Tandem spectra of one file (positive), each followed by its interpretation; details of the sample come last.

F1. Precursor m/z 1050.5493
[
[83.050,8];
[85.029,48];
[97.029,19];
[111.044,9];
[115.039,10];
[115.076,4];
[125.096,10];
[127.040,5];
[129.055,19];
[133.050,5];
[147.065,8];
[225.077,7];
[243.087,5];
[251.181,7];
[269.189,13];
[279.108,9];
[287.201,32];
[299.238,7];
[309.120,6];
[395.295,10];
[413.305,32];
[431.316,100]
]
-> Fragment formulas: 431.316 C27H43O4+, 85.029 C4H5O2+. C50H84NO22+; most likely C50H80O22 as [M+NH4]+. No structure assigned. Likely class: Steroids and steroid derivatives. RT = 4.6 min.
Ranked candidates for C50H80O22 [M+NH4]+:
  CC(CCC(=O)C(C)C1C(=O)CC2C3CC=C4CC(OC5OC(CO)C(OC6OC(CO)C(O)C6O)C(O)C5OC5OC(C)C(O)C(O)C5O)CCC4(C)C3CCC21C)COC1OC(CO)C(O)C(O)C1O: 22%
  CC1CCC2(OC1)OC1CC3C4CC=C5CC(OC6OC(CO)C(OC7OC(COC8OC(CO)C(O)C(O)C8O)C(O)C7O)C(O)C6OC6OC(C)C(O)C(O)C6O)CCC5(C)C4CCC3(C)C1(O)C2C: 6%
  CC1CCC2(OC1)OC1CC3C4CC=C5CC(O)CC(OC6OC(CO)C(O)C(OC7OC(C)C(O)C(OC8OC(CO)C(O)C(O)C8O)C7OC7OCC(O)C(O)C7O)C6O)C5(C)C4CCC3(C)C1C2C: 6%
  other: 66%

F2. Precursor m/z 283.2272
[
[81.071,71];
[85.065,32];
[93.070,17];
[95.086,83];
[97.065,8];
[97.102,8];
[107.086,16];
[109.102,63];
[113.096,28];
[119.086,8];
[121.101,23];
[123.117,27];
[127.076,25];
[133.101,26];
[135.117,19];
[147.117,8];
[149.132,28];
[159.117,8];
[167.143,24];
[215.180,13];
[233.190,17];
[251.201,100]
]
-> The ion is C17H31O3+. RT = 7.2 min

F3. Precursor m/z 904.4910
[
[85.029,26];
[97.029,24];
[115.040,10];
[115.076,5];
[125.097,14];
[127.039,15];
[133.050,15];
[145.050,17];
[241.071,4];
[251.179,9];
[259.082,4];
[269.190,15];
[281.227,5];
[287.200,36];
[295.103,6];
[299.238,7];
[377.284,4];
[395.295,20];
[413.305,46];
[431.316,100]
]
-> Fragments: 431.316 C27H43O4+, 413.305 C27H41O3+, 287.200 C19H27O2+. C44H74NO18+; most likely C44H70O18 as [M+NH4]+. No structure assigned. RT = 4.6 min

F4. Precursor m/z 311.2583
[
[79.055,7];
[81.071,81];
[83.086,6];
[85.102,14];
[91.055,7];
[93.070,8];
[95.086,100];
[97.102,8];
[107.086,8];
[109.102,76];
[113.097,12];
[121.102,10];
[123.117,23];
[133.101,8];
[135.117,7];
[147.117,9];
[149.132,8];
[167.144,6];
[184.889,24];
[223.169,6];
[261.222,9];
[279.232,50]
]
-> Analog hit: FA 20:2 | [M+H]+ | delta +1.9793 | +O -CH2. Ion C19H35O3+, neutral C19H34O3. Treat the relationship as a lead only. RT = 8.3 min

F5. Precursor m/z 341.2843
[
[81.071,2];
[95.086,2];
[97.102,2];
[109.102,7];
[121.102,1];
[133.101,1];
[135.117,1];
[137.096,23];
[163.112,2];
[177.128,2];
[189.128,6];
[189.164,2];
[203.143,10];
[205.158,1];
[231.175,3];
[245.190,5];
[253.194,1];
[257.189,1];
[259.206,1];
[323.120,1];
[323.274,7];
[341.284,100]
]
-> Fragments: 323.274 C24H35+, 203.143 C14H19O+, 137.096 C9H13O+, 109.102 C8H13+. Tentative composition C24H37O+. RT = 10.1 min.
Ranked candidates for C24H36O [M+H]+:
  CC(=O)C1=CCC2(C)C3CCC4C(C)(C)CCCC4(C)C3=CCC12C (in silico): 6%
  CC1=CC2C3C(C)(C)C3(C)C(C)C(C)C2(C)C2C=C(C)C(=O)C2(C)C1: 5%
  CC1(C)CCCC2(C)C3CCC4(C)C5COCC5=CCC4C3=CCC12 (in silico): 3%
  other: 86%

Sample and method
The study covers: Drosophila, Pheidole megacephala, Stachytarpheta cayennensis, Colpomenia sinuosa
Acquired on: Q Exactive
Preparation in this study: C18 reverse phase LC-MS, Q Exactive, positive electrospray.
Sample: method: C18 reverse phase, positive mode, Q Exactive; extract: methanol-water (7:3); latitude and longitude as deposited: 21.64 N, 158.06 W
Dataset: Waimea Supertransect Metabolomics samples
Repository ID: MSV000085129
